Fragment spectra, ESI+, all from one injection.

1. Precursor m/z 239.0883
89.0592 2 C4H9O2+ (C6H7NaO3 lost)
111.0438 1 C6H7O2+ (C4H9NaO3 lost)
123.0804 1 C8H11O+ (C2H5NaO4 lost)
125.0208 1 C4H6NaO3+ (C6H10O2 lost)
133.0647 1 C9H9O+ (CH7NaO4 lost)
133.0855 2 C6H13O3+ (C4H3NaO2 lost)
137.0579 1
147.0803 1 C10H11O+ (H5NaO4 lost)
149.0599 1 C9H9O2+ (CH7NaO3 lost)
151.0738 1 C9H11O2+ (CH5NaO3 lost)
161.0598 1 C10H9O2+ (H7NaO3 lost)
165.0546 1 C9H9O3+ (CH7NaO2 lost)
165.0905 1 C10H13O2+ (H3NaO3 lost)
175.0746 2
177.0882 5 C9H14NaO2+ (CH2O3 lost)
179.0695 3 C10H11O3+ (H5NaO2 lost)
179.1065 1
181.0468 3 C7H10NaO4+ (C3H6O lost)
193.0851 4
193.1222 1
195.0622 4 C8H12NaO4+ (C2H4O lost)
203.0698 1
207.0638 1
211.0955 1
221.0277 1
221.0459 1
221.0784 11 C10H14NaO4+ (H2O lost)
221.1178 1
239.0883 100 C10H16NaO5+ (precursor)
Which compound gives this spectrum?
C10H16NaO5+; most likely C10H16O5 as [M+Na]+. No structure assigned. Confidence 0.98. Retention 136 s.

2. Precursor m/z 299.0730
57.9272 1
88.8921 1
101.9870 1
132.9328 1
161.9659 2
167.0304 1 C6H8NaO4+ (C5H8O4 lost)
181.0457 2 C7H10NaO4+ (C4H6O4 lost)
191.0537 2 C7H11O6+ (C4H5NaO2 lost)
207.0632 2
209.0779 3 C9H14NaO4+ (C2H2O4 lost)
211.0580 2
235.0578 1 C10H12NaO5+ (CH2O2 + H2O lost)
237.0723 5 C10H14NaO5+ (CH2O3 lost)
238.8066 2
253.0667 6 C10H14NaO6+ (CH2O2 lost)
255.0828 5 C10H16NaO6+ (CO2 lost)
267.0461 3 C10H12NaO7+ (CH4O lost)
281.0616 17 C11H14NaO7+ (H2O lost)
281.0975 5
290.2933 2
299.0724 100 C11H16NaO8+ (precursor)
Identity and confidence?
C11H16NaO8+; most likely C11H16O8 as [M+Na]+. No structure assigned. Confidence 0.94. Retention 105 s.

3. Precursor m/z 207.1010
119.0849 3
121.0643 11 C8H9O+ (C4H6O2 lost)
133.1008 2
147.0800 8 C10H11O+ (C2H4O2 lost)
149.0592 100 C9H9O2+ (C3H6O lost)
161.0956 14 C11H13O+ (CH2O2 lost)
165.0904 13 C10H13O2+ (C2H2O lost)
179.0699 2
179.1061 7 C11H15O2+ (CO lost)
189.0903 11 C12H13O2+ (H2O lost)
207.1007 93 C12H15O3+ (precursor)
What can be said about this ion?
Ion formula C12H15O3+; adduct and structure open. Confidence 0.99. Retention 202 s.

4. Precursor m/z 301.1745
114.0908 16 C6H12NO+ (C8H13NO4 lost)
144.1014 26 C7H14NO2+ (C7H11NO3 lost)
158.0806 5 C7H12NO3+ (C7H13NO2 lost)
185.0914 2
199.1071 23 C9H15N2O3+ (C5H10O2 lost)
217.1177 6 C9H17N2O4+ (C5H8O lost)
239.1382 10 C12H19N2O3+ (C2H6O2 lost)
269.1487 100 C13H21N2O4+ (CH4O lost)
301.1751 32 C14H25N2O5+ (precursor)
Which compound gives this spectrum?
Ion formula C14H25N2O5+; adduct and structure open. Confidence 0.99. Retention 381 s.

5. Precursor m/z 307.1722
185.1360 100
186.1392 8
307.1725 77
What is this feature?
No confident match or formula. Retention 243 s.

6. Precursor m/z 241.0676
51.9594 1
52.9409 1
78.1101 1
113.0585 1
126.9997 1
127.1232 1
139.0374 2
139.0751 1
153.0545 2 C8H9O3+ (CH5NaO3 lost)
165.0531 1
167.0693 2 C9H11O3+ (H3NaO3 lost)
177.0543 2
179.0675 6 C8H12NaO3+ (CH2O3 lost)
181.0488 1 C9H9O4+ (H5NaO2 lost)
181.0864 1
183.0270 1
183.0654 1
195.0635 7
195.1015 1
195.1164 1
205.0497 1
213.0905 1
215.0497 1
217.0278 1
223.0572 29 C9H12NaO5+ (H2O lost)
223.0958 2
241.0677 100 C9H14NaO6+ (precursor)
Best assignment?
C9H14NaO6+; most likely C9H14O6 as [M+Na]+. No structure assigned. Confidence 0.93. Retention 102 s.

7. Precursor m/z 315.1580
95.0847 3
109.1004 2
187.0747 100 C12H11O2+ (C7H12O2 lost)
187.1076 3
199.0747 8 C13H11O2+ (C6H12O2 lost)
213.0902 5 C14H13O2+ (C5H10O2 lost)
213.1262 6 C15H17O+ (C4H6O3 lost)
225.1255 3
227.1052 3
227.1427 7 C16H19O+ (C3H4O3 lost)
227.1778 2
251.1434 4
251.1787 5
255.1363 3
259.1317 5 C16H19O3+ (C3H4O lost)
269.1528 22 C18H21O2+ (CH2O2 lost)
269.1891 16
273.1474 2
287.2006 5
297.1093 2
297.1475 2
297.1832 9
297.2159 4
315.1564 65 C19H23O4+ (precursor)
Which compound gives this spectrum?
Ion formula C19H23O4+; adduct and structure open. Likely class: Prenol lipids. Confidence 1.00. Retention 436 s.

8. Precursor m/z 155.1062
67.0541 6 C5H7+ (C4H8O2 lost)
71.0488 4 C4H7O+ (C5H8O lost)
79.0541 2
81.0694 13 C6H9+ (C3H6O2 lost)
83.0486 2
85.0278 4 C4H5O2+ (C5H10 lost)
85.0641 7 C5H9O+ (C4H6O lost)
90.9470 3
91.0534 6 C7H7+ (C2H8O2 lost)
91.9843 1
92.0598 5
93.0696 8 C7H9+ (C2H6O2 lost)
95.0485 21 C6H7O+ (C3H8O lost)
95.0849 8 C7H11+ (C2H4O2 lost)
97.0640 6 C6H9O+ (C3H6O lost)
99.0436 11 C5H7O2+ (C4H8 lost)
102.8540 1
109.0642 68 C7H9O+ (C2H6O lost)
109.1007 21 C8H13+ (CH2O2 lost)
111.0429 3 C6H7O2+ (C3H8 lost)
111.0799 17 C7H11O+ (C2H4O lost)
113.0225 2
113.0591 12 C6H9O2+ (C3H6 lost)
113.0951 2
113.9631 14
119.0845 4 C9H11+ (2 H2O lost)
121.0975 14
123.0437 8
127.0377 3
127.0748 20 C7H11O2+ (C2H4 lost)
131.9738 19
137.0591 33
137.0955 29 C9H13O+ (H2O lost)
153.0695 2
155.1058 100 C9H15O2+ (precursor)
Annotation?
Ion formula C9H15O2+; adduct and structure open. Confidence 0.99. Retention 227 s.

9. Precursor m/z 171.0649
60.9999 3
79.0546 3
81.0698 6 C6H9+ (C2H2O4 lost)
83.0491 8 C5H7O+ (C3H4O3 lost)
83.0850 3 C6H11+ (C2O4 lost)
89.0704 21
97.0646 8 C6H9O+ (C2H2O3 lost)
99.0440 4 C5H7O2+ (C3H4O2 lost)
107.0857 4
109.0645 6 C7H9O+ (CH2O3 lost)
111.0436 84 C6H7O2+ (C2H4O2 lost)
111.0800 11
115.0538 4
121.0427 4
125.0594 16 C7H9O2+ (CH2O2 lost)
125.0959 13
129.0543 10 C6H9O3+ (C2H2O lost)
129.1279 4
135.0436 12 C8H7O2+ (2 H2O lost)
139.0386 8 C7H7O3+ (CH4O lost)
143.0484 4
143.0700 5 C7H11O3+ (CO lost)
143.0848 9
153.0544 33 C8H9O3+ (H2O lost)
153.0907 14
156.0934 7
171.0646 100 C8H11O4+ (precursor)
What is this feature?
C8H11O4+; most likely C8H10O4 as [M+H]+. No structure assigned. Confidence 0.84. Retention 74 s.

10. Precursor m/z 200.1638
67.0544 11 C5H7+ (C6H15NO2 lost)
69.0699 4 C5H9+ (C6H13NO2 lost)
71.0486 16 C4H7O+ (C7H15NO lost)
81.0693 54 C6H9+ (C5H13NO2 lost)
83.0854 5 C6H11+ (C5H11NO2 lost)
85.0642 54 C5H9O+ (C6H13NO lost)
91.0540 5 C7H7+ (C4H15NO2 lost)
95.0849 61 C7H11+ (C4H11NO2 lost)
97.0643 7 C6H9O+ (C5H13NO lost)
99.0800 10 C6H11O+ (C5H11NO lost)
105.0694 11 C8H9+ (C3H13NO2 lost)
107.0850 6 C8H11+ (C3H11NO2 lost)
119.0846 12 C9H11+ (C2H11NO2 lost)
121.1005 13 C9H13+ (C2H9NO2 lost)
123.1162 23 C9H15+ (C2H7NO2 lost)
127.0747 5 C7H11O2+ (C4H11N lost)
135.1162 6 C10H15+ (CH7NO2 lost)
137.1319 22 C10H17+ (CH5NO2 lost)
147.1162 100 C11H15+ (2 H2O + NH3 lost)
153.1264 4 C10H17O+ (CH5NO lost)
165.1267 96 C11H17O+ (H2O + NH3 lost)
182.1532 60 C11H20NO+ (H2O lost)
183.1371 64 C11H19O2+ (NH3 lost)
188.0563 5
194.0676 4
200.1642 55 C11H22NO2+ (precursor)
Annotation?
Ion formula C11H22NO2+; adduct and structure open. Confidence 0.96. Retention 405 s.

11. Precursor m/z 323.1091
114.0903 1
205.0844 1 C12H13O3+ (C2H7NaO4 lost)
207.0619 1 C9H12NaO4+ (C5H8O3 lost)
209.1635 2
210.1674 4
221.0779 1 C10H14NaO4+ (C4H6O3 lost)
235.0952 1 C13H15O4+ (CH5NaO3 lost)
261.1083 1 C13H18NaO4+ (CH2O3 lost)
263.0900 1 C14H15O5+ (H5NaO2 lost)
265.1038 1 C12H18NaO5+ (C2H2O2 lost)
277.1052 1
277.1417 1
279.1194 3 C13H20NaO5+ (CO2 lost)
291.0818 1
305.0983 4 C14H18NaO6+ (H2O lost)
305.1341 2
323.1082 100 C14H20NaO7+ (precursor)
What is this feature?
C14H20NaO7+; most likely C14H20O7 as [M+Na]+. No structure assigned. Confidence 0.94. Retention 201 s.

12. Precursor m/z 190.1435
57.9775 1
68.9756 1
71.0936 1
83.8704 1
100.0751 33 C5H10NO+ (C4H10O2 lost)
114.0904 2 C6H12NO+ (C3H8O2 lost)
124.8462 1
148.0752 2
162.0540 2
162.0907 4
167.0287 1
172.0961 2
172.1325 16 C9H18NO2+ (H2O lost)
190.1434 100 C9H20NO3+ (precursor)
Which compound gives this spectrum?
Ion formula C9H20NO3+; adduct and structure open. Confidence 0.99. Retention 51 s.

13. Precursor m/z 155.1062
67.0541 4 C5H7+ (C4H8O2 lost)
71.0488 3 C4H7O+ (C5H8O lost)
72.9370 2
81.0695 8 C6H9+ (C3H6O2 lost)
85.0277 5 C4H5O2+ (C5H10 lost)
85.0643 5 C5H9O+ (C4H6O lost)
91.0536 7 C7H7+ (C2H8O2 lost)
92.0598 4
93.0691 5 C7H9+ (C2H6O2 lost)
95.0487 15 C6H7O+ (C3H8O lost)
95.0850 7 C7H11+ (C2H4O2 lost)
99.0435 9 C5H7O2+ (C4H8 lost)
99.0801 2 C6H11O+ (C3H4O lost)
100.9129 2
109.0643 41 C7H9O+ (C2H6O lost)
109.1008 15 C8H13+ (CH2O2 lost)
111.0428 3 C6H7O2+ (C3H8 lost)
111.0800 11 C7H11O+ (C2H4O lost)
113.0592 12 C6H9O2+ (C3H6 lost)
113.9632 11
119.0844 3 C9H11+ (2 H2O lost)
121.0978 10
123.0435 4
127.0750 12 C7H11O2+ (C2H4 lost)
131.9737 20
137.0224 3
137.0593 25
137.0956 21 C9H13O+ (H2O lost)
153.0687 4
155.1057 100 C9H15O2+ (precursor)
Best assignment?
Ion formula C9H15O2+; adduct and structure open. Confidence 0.99. Retention 309 s.

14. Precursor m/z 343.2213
241.1538 12 C12H21N2O3+ (C5H10O2 lost)
283.2010 2
311.1953 100 C16H27N2O4+ (CH4O lost)
325.1418 3
325.1785 3
325.2093 4
343.2225 27 C17H31N2O5+ (precursor)
Which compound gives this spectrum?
Best ion formula, uncertain: C17H31N2O5+. Confidence 0.79. Retention 395 s.

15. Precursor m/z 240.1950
67.0544 1 C5H7+ (C9H19NO2 lost)
69.0700 1
81.0693 4 C6H9+ (C8H17NO2 lost)
83.0850 3 C6H11+ (C8H15NO2 lost)
86.0963 1
93.0694 1 C7H9+ (C7H17NO2 lost)
95.0850 9 C7H11+ (C7H15NO2 lost)
97.1005 3 C7H13+ (C7H13NO2 lost)
100.0756 1 C5H10NO+ (C9H16O lost)
107.0850 2 C8H11+ (C6H15NO2 lost)
109.1004 4 C8H13+ (C6H13NO2 lost)
111.0801 2 C7H11O+ (C7H15NO lost)
111.1164 2 C8H15+ (C6H11NO2 lost)
114.0908 2 C6H12NO+ (C8H14O lost)
121.1005 5 C9H13+ (C5H13NO2 lost)
124.1113 3 C8H14N+ (C6H12O2 lost)
125.0958 2 C8H13O+ (C6H13NO lost)
128.1060 1
135.1165 4 C10H15+ (C4H11NO2 lost)
138.1270 6 C9H16N+ (C5H10O2 lost)
139.1113 1
145.1006 1
152.1430 3 C10H18N+ (C4H8O2 lost)
156.1375 1
177.1633 14 C13H21+ (CH5NO2 lost)
187.1477 3 C14H19+ (2 H2O + NH3 lost)
194.1896 28 C13H24N+ (CH2O2 lost)
195.1738 8 C13H23O+ (CH3NO lost)
204.1744 3 C14H22N+ (2 H2O lost)
205.1583 1
212.0791 1
212.1999 10 C13H26NO+ (CO lost)
222.1544 1
222.1844 4 C14H24NO+ (H2O lost)
223.1689 2 C14H23O2+ (NH3 lost)
240.1950 100 C14H26NO2+ (precursor)
Best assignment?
Ion formula C14H26NO2+; adduct and structure open. Confidence 1.00. Retention 424 s.
Structure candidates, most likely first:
14-amino-14-oxotetradecanoic acid, NC(=O)CCCCCCCCCCCCC(=O)O as [M+H-H2O]+ (in silico) 0.11
azacyclopentadecane-2,15-dione, O=C1CCCCCCCCCCCCC(=O)N1 as [M+H]+ 0.09
13-cyanotridecanoic acid, N#CCCCCCCCCCCCCC(=O)O as [M+H]+ 0.05
other 0.75

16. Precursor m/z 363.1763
123.0796 1 C8H11O+
151.0739 1 C9H11O2+
177.0899 1 C11H13O2+ (C7H15NaO4 lost)
193.1299 1
247.1305 1 C13H20NaO3+ (C5H8O3 lost)
249.1087 1 C12H18NaO4+ (C6H10O2 lost)
299.1619 1
301.1774 1
303.1209 1
303.1564 1 C16H24NaO4+ (C2H4O2 lost)
305.1359 1 C15H22NaO5+ (C3H6O lost)
317.1371 1
317.1728 1
319.1504 1 C16H24NaO5+ (C2H4O lost)
319.1862 1 C17H28NaO4+ (CO2 lost)
327.1564 1
327.1941 1
331.1509 1 C17H24NaO5+ (CH4O lost)
345.1297 1
345.1662 3 C18H26NaO5+ (H2O lost)
345.2042 1
363.1758 100 C18H28NaO6+ (precursor)
What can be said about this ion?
C18H28NaO6+; most likely C18H28O6 as [M+Na]+. No structure assigned. Confidence 0.94. Retention 331 s.

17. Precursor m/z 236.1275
88.0753 1 C4H10NO+ (C9H8O2 lost)
136.0750 1
146.0965 1 C10H12N+ (C3H6O3 lost)
152.0416 1
166.0855 1
174.1271 1 C12H16N+ (CH2O3 lost)
176.1059 3 C11H14NO+ (C2H4O2 lost)
178.0854 1 C10H12NO2+ (C3H6O lost)
178.1222 1 C11H16NO+ (C2H2O2 lost)
190.0493 1
190.0860 1 C11H12NO2+ (C2H6O lost)
190.1219 3 C12H16NO+ (CH2O2 lost)
192.1018 1 C11H14NO2+ (C2H4O lost)
200.1061 1 C13H14NO+ (2 H2O lost)
200.1424 1
204.1006 2 C12H14NO2+ (CH4O lost)
204.1366 2
208.0603 1
208.0965 1
218.0438 1
218.0793 1
218.1169 15 C13H16NO2+ (H2O lost)
218.1525 4
236.1271 100 C13H18NO3+ (precursor)
Best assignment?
Ion formula C13H18NO3+; adduct and structure open. Confidence 1.00. Retention 38 s.

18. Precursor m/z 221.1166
99.0436 2
109.0645 1 C7H9O+ (C6H8O2 lost)
111.0437 1 C6H7O2+ (C7H10O lost)
113.0594 1 C6H9O2+ (C7H8O lost)
119.0850 2
121.0639 2
123.0796 1
125.0594 1 C7H9O2+ (C6H8O lost)
133.0643 2 C9H9O+ (C4H8O2 lost)
133.1006 4
135.0798 3 C9H11O+ (C4H6O2 lost)
137.0598 1 C8H9O2+ (C5H8O lost)
143.0849 2
147.0800 3 C10H11O+ (C3H6O2 lost)
147.1161 2
149.0960 1 C10H13O+ (C3H4O2 lost)
151.0746 3 C9H11O2+ (C4H6O lost)
157.1006 3
161.0592 3 C10H9O2+ (C3H8O lost)
161.0956 14 C11H13O+ (C2H4O2 lost)
161.1318 2
163.0748 36 C10H11O2+ (C3H6O lost)
165.0907 2 C10H13O2+ (C3H4O lost)
175.0748 4 C11H11O2+ (C2H6O lost)
175.1111 12 C12H15O+ (CH2O2 lost)
177.0905 3 C11H13O2+ (C2H4O lost)
179.0693 4 C10H11O3+ (C3H6 lost)
179.1060 15 C11H15O2+ (C2H2O lost)
185.0963 2 C13H13O+ (2 H2O lost)
193.0482 1
193.0851 4 C11H13O3+ (C2H4 lost)
193.1217 7 C12H17O2+ (CO lost)
203.0697 6
203.1058 18 C13H15O2+ (H2O lost)
203.1423 2
221.1159 100 C13H17O3+ (precursor)
What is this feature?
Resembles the [M+H-H2O]+ spectrum of Gamma-CEHC (Cc1c(O)cc2c(c1C)OC(C)(CCC(=O)O)CC2, m/z 247.1329); the precursor differs by -C2H2. That gives C13H17O3+. The scaffold is a hypothesis. Retention 234 s.

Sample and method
Source given for the study: environmental samples
Mass spectrometer: LTQ Orbitrap Elite
Material: sea spray aerosol on filter
Study: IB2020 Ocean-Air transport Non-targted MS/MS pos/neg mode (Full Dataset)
